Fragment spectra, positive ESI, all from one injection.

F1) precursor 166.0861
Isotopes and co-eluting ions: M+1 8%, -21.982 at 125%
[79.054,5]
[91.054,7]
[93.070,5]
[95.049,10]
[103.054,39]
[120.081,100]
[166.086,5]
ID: [M+H]+ of C9H11NO2: Phenylalanine, NC(Cc1ccccc1)C(=O)O. Observed at 607 s. Energy setting: 53.
Possible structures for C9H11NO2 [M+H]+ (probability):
  Phenylalanine, NC(Cc1ccccc1)C(=O)O 0.96
  something else 0.04
Peaks:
  166.086: C9H12NO2+ (precursor)
  120.081: C8H10N+ phenylalanine immonium
  103.054: C8H7+ (loss of CH5NO2)
  95.049: C6H7O+ (loss of C3H5NO)
  93.070: C7H9+ from *Cc1ccccc1
  91.054: C7H7+ benzyl/tropylium
  79.054: C6H7+ from *c1ccccc1

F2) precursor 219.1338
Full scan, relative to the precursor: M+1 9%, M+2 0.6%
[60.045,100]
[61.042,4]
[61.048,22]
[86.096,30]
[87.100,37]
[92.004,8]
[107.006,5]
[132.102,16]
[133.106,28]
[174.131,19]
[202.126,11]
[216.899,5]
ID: Ion C9H19N2O4+, likely [M+H]+ of C9H18N2O4; structure open. Observed at 586 s. Energy setting: 53.
Possible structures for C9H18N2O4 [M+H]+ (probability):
  Serylleucine, CC(C)CC(NC(=O)C(N)CO)C(=O)O 0.18
  something else 0.82
Peaks:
  132.102: C6H14NO2+ (loss of C3H5NO2)
  86.096: C5H12N+ (loss of C4H7NO4)
  60.045: C2H6NO+ (loss of C7H13NO3)

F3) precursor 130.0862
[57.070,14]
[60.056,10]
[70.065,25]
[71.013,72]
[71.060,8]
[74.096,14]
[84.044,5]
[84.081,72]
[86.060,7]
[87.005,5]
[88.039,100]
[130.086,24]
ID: Ion C6H12NO2+, likely [M+H]+ of C6H11NO2; structure open. Observed at 591 s. Energy setting: 53.
Possible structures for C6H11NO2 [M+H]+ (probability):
  Pipecolic acid, O=C(O)C1CCCCN1 0.33
  2-iminohexanoic acid, CCCCC(=N)C(=O)O 0.04
  something else 0.63
Peaks:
  130.086: C6H12NO2+ (precursor)
  88.039: C3H6NO2+ (loss of C3H6)
  86.060: C4H8NO+ (loss of C2H4O)
  84.081: C5H10N+ (loss of CH2O2)
  84.044: C4H6NO+ (loss of C2H6O)
  74.096: C4H12N+ (loss of C2O2)
  71.013: C3H3O2+ (loss of C3H9N)
  70.065: C4H8N+ (loss of C2H4O2)
  57.070: C4H9+ (loss of C2H3NO2)

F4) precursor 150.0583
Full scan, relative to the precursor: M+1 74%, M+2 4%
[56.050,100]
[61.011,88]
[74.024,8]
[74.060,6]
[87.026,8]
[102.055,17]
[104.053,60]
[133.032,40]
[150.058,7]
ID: Putatively Methionine (C5H11NO2S, [M+H]+): C(=O)(O)C(N)CCSC. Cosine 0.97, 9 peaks. Observed at 588 s. Energy setting: 53.
Peaks:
  150.058: C5H12NO2S+ (precursor)
  133.032: C5H9O2S+ (loss of NH3)
  104.053: C4H10NS+ (loss of CH2O2)
  102.055: C4H8NO2+ (loss of CH4S)
  87.026: C4H7S+ (loss of CH5NO2)
  74.060: C3H8NO+ (loss of C2H4OS)
  74.024: C2H4NO2+ (loss of C3H8S)
  61.011: C2H5S+ (loss of C3H7NO2)
  56.050: C3H6N+ (loss of C2H6O2S)

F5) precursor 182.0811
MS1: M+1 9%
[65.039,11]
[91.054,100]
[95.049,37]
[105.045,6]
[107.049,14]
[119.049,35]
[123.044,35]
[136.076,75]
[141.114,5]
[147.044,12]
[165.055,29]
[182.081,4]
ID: [M+H]+, C9H11NO3, NC(Cc1ccc(O)cc1)C(=O)O, Tyrosine [level 2]. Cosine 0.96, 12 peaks. Observed at 589 s. Energy setting: 53.
Peaks:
  182.081: C9H12NO3+ (precursor)
  165.055: C9H9O3+ (loss of NH3)
  147.044: C9H7O2+ (loss of H2O + NH3)
  136.076: C8H10NO+ tyrosine immonium
  123.044: C7H7O2+ (loss of C2H5NO)
  119.049: C8H7O+ (loss of CH5NO2)
  107.049: C7H7O+ hydroxybenzyl
  95.049: C6H7O+ from *c1ccc(O)cc1
  91.054: C7H7+ benzyl/tropylium
  65.039: C5H5+ (loss of C4H7NO3)

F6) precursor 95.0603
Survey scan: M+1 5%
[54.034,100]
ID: Composition C5H7N2+; not identified further. Observed at 598 s. Energy setting: 53.
Peaks:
  54.034: C3H4N+ (loss of C2H3N)

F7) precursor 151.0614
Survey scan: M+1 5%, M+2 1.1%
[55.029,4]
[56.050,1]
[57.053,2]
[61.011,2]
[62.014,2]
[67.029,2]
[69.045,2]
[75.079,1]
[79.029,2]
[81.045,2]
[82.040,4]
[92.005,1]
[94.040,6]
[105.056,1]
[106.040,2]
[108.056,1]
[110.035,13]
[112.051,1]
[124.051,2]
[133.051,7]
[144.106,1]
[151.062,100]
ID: Composition C6H7N4O+; not identified further. Likely class: Imidazopyrimidines. Observed at 589 s. Energy setting: 53.
Peaks:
  151.062: C6H7N4O+ (precursor)
  133.051: C6H5N4+ (loss of H2O)
  124.051: C5H6N3O+ (loss of HCN)
  112.051: C4H6N3O+ (loss of C2HN)
  110.035: C4H4N3O+ (loss of C2H3N)
  108.056: C5H6N3+ (loss of HNCO)
  106.040: C5H4N3+ (loss of CH3NO)
  94.040: C4H4N3+ (loss of C2H3NO)
  82.040: C3H4N3+ (loss of C3H3NO)
  81.045: C4H5N2+ (loss of C2H2N2O)
  79.029: C4H3N2+ (loss of C2H4N2O)
  69.045: C3H5N2+ (loss of C3H2N2O)
  67.029: C3H3N2+ (loss of C3H4N2O)
  56.050: C3H6N+ (loss of C3HN3O)
  55.029: C2H3N2+ (loss of C4H4N2O)

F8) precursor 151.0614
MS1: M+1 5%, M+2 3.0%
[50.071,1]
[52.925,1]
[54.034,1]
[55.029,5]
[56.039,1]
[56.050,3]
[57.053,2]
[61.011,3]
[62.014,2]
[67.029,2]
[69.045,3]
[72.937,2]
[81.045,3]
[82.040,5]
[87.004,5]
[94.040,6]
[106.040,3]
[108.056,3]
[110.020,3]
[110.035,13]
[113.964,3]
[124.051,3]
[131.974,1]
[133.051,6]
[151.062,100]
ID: Composition C6H7N4O+; not identified further. Observed at 566 s. Energy setting: 53.
Peaks:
  151.062: C6H7N4O+ (precursor)
  133.051: C6H5N4+ (loss of H2O)
  124.051: C5H6N3O+ (loss of HCN)
  110.035: C4H4N3O+ (loss of C2H3N)
  108.056: C5H6N3+ (loss of HNCO)
  106.040: C5H4N3+ (loss of CH3NO)
  94.040: C4H4N3+ (loss of C2H3NO)
  82.040: C3H4N3+ (loss of C3H3NO)
  81.045: C4H5N2+ (loss of C2H2N2O)
  69.045: C3H5N2+ (loss of C3H2N2O)
  67.029: C3H3N2+ (loss of C3H4N2O)
  56.050: C3H6N+ (loss of C3HN3O)
  55.029: C2H3N2+ (loss of C4H4N2O)
  54.034: C3H4N+ (loss of C3H3N3O)

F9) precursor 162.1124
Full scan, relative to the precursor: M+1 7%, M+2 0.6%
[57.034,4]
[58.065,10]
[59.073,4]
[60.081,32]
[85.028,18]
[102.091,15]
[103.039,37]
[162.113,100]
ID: Composition C7H16NO3+; not identified further. Observed at 620 s. Energy setting: 53.
Peaks:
  162.113: C7H16NO3+ (precursor)
  103.039: C4H7O3+ (loss of C3H9N)
  102.091: C5H12NO+ (loss of C2H4O2)
  85.028: C4H5O2+ (loss of C3H11NO)
  60.081: C3H10N+ (loss of C4H6O3)
  58.065: C3H8N+ (loss of C4H8O3)
  57.034: C3H5O+ (loss of C4H11NO2)

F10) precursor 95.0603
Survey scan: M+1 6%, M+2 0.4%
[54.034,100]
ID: Composition C5H7N2+; not identified further. Observed at 620 s. Energy setting: 53.
Peaks:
  54.034: C3H4N+ (loss of C2H3N)

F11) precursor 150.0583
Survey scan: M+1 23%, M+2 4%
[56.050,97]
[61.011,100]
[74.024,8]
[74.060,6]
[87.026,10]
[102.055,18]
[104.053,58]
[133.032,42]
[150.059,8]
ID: [M+H]+ of Methionine (C5H11NO2S); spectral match. CSCCC(N)C(=O)O. Observed at 610 s. Energy setting: 53.
Peaks:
  150.059: C5H12NO2S+ (precursor)
  133.032: C5H9O2S+ (loss of NH3)
  104.053: C4H10NS+ (loss of CH2O2)
  102.055: C4H8NO2+ (loss of CH4S)
  87.026: C4H7S+ (loss of CH5NO2)
  74.060: C3H8NO+ (loss of C2H4OS)
  74.024: C2H4NO2+ (loss of C3H8S)
  61.011: C2H5S+ (loss of C3H7NO2)
  56.050: C3H6N+ (loss of C2H6O2S)

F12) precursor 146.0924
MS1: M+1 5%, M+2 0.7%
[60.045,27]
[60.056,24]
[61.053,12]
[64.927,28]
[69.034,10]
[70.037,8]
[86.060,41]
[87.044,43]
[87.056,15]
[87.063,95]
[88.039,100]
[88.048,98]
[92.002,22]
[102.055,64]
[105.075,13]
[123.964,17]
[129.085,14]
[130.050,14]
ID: Ion C5H12N3O2+, likely [M+H]+ of C5H11N3O2; structure open. Observed at 563 s. Energy setting: 53.
Possible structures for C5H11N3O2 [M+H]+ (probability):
  4-guanidinobutanoic acid, NC(N)=NCCCC(=O)O 0.15
  something else 0.85
Peaks:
  102.055: C4H8NO2+ (loss of CH4N2)
  88.039: C3H6NO2+ (loss of C2H6N2)
  87.056: C3H7N2O+ (loss of C2H5NO)
  87.044: C4H7O2+ (loss of CH5N3)
  86.060: C4H8NO+ (loss of CH4N2O)
  69.034: C4H5O+ (loss of CH7N3O)
  60.045: C2H6NO+ (loss of C3H6N2O)

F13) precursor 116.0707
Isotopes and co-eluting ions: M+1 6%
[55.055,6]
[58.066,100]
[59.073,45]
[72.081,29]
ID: Composition C5H10NO2+; not identified further. May be an in-source fragment. Observed at 614 s. Energy setting: 53.
Peaks:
  72.081: C4H10N+ (loss of CO2)
  58.066: C3H8N+ (loss of C2H2O2)
  55.055: C4H7+ (loss of CH3NO2)

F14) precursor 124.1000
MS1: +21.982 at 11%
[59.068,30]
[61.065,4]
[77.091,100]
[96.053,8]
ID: Unknown. Observed at 595 s. Energy setting: 53.

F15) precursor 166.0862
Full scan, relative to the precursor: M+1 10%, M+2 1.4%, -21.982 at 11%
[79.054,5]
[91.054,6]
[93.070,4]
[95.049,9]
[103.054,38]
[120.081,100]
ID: C9H11NO2, seen as [M+H]+. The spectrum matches Phenylalanine, c1cccc(CC(N)C(=O)O)c1 (MSI level 2). Observed at 585 s. Energy setting: 53.
Peaks:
  120.081: C8H10N+ phenylalanine immonium
  103.054: C8H7+ (loss of CH5NO2)
  95.049: C6H7O+ (loss of C3H5NO)
  93.070: C7H9+ from *Cc1ccccc1
  91.054: C7H7+ benzyl/tropylium
  79.054: C6H7+ from *c1ccccc1

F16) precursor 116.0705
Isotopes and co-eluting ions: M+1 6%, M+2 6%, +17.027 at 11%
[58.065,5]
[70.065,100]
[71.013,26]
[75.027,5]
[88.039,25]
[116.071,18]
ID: Ion C5H10NO2+, likely [M+H]+ of C5H9NO2; structure open. Likely class: Carboxylic acids and derivatives. Observed at 570 s. Energy setting: 53.
Possible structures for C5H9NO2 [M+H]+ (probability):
  Proline, O=C(O)C1CCCN1 0.41
  something else 0.59
Peaks:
  116.071: C5H10NO2+ (precursor)
  88.039: C3H6NO2+ (loss of C2H4)
  71.013: C3H3O2+ (loss of C2H7N)
  70.065: C4H8N+ (loss of CH2O2)
  58.065: C3H8N+ (loss of C2H2O2)

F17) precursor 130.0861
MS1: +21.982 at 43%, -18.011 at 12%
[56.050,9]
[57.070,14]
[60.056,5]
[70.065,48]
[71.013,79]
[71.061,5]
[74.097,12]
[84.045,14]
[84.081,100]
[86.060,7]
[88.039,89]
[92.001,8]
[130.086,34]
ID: Composition C6H12NO2+; not identified further. May be an in-source fragment. Observed at 614 s. Energy setting: 53.
Peaks:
  130.086: C6H12NO2+ (precursor)
  88.039: C3H6NO2+ (loss of C3H6)
  86.060: C4H8NO+ (loss of C2H4O)
  84.081: C5H10N+ (loss of CH2O2)
  84.045: C4H6NO+ (loss of C2H6O)
  74.097: C4H12N+ (loss of C2O2)
  71.013: C3H3O2+ (loss of C3H9N)
  70.065: C4H8N+ (loss of C2H4O2)
  57.070: C4H9+ (loss of C2H3NO2)
  56.050: C3H6N+ (loss of C3H6O2)

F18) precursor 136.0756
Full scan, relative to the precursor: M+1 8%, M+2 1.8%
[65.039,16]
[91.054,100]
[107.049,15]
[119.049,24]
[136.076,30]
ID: Composition C8H10NO+; not identified further. Likely class: Phenols. May be an in-source fragment. Observed at 592 s. Energy setting: 53.
Peaks:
  136.076: C8H10NO+ (precursor)
  119.049: C8H7O+ (loss of NH3)
  107.049: C7H7O+ (loss of CH3N)
  91.054: C7H7+ (loss of CH3NO)
  65.039: C5H5+ (loss of C3H5NO)

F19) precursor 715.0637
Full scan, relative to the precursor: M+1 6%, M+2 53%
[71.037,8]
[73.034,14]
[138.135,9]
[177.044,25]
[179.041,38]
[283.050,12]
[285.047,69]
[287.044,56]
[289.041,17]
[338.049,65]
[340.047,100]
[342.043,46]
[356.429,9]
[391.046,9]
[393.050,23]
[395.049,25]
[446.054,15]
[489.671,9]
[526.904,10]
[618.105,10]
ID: No annotation. Observed at 567 s. Energy setting: 53.

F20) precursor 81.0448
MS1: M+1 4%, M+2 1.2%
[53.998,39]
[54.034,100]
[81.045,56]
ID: Ion C4H5N2+, likely [M+H]+ of C4H4N2; structure open. Observed at 572 s. Energy setting: 53.
Possible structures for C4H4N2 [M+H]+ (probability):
  Pyrimidine, c1cncnc1 0.37
  Pyrazine, c1cnccn1 0.16
  Pyridazine, c1ccnnc1 0.08
  something else 0.39
Peaks:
  81.045: C4H5N2+ (precursor)
  54.034: C3H4N+ (loss of HCN)

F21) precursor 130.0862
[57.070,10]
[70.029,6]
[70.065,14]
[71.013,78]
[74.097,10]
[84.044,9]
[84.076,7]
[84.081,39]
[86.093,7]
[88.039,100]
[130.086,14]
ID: Ion C6H12NO2+, likely [M+H]+ of C6H11NO2; structure open. Observed at 570 s. Energy setting: 53.
Possible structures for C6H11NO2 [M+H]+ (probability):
  CC(C)NC(=O)C=CO (in silico) 0.09
  3-propoxyprop-2-enamide, CCCOC=CC(N)=O 0.03
  3-hydroxy-N-propylprop-2-enamide, CCCNC(=O)C=CO 0.03
  something else 0.85
Peaks:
  130.086: C6H12NO2+ (precursor)
  88.039: C3H6NO2+ (loss of C3H6)
  84.081: C5H10N+ (loss of CH2O2)
  84.044: C4H6NO+ (loss of C2H6O)
  74.097: C4H12N+ (loss of C2O2)
  71.013: C3H3O2+ (loss of C3H9N)
  70.065: C4H8N+ (loss of C2H4O2)
  70.029: C3H4NO+ (loss of C3H8O)
  57.070: C4H9+ (loss of C2H3NO2)

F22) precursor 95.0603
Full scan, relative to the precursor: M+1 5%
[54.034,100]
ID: Composition C5H7N2+; not identified further. May be an in-source fragment. Observed at 576 s. Energy setting: 53.
Peaks:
  54.034: C3H4N+ (loss of C2H3N)

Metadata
MS platform: Thermo Q Exactive Orbitrap
Run type: pooled QC
Sample metadata: material: Duodenum; treatment group: Quality Control; sample source: Quality Control; chromatography: HILIC; Merck SeQuant ZIC-HILIC (150 x 2.1 mm, 5 µm)
Dataset: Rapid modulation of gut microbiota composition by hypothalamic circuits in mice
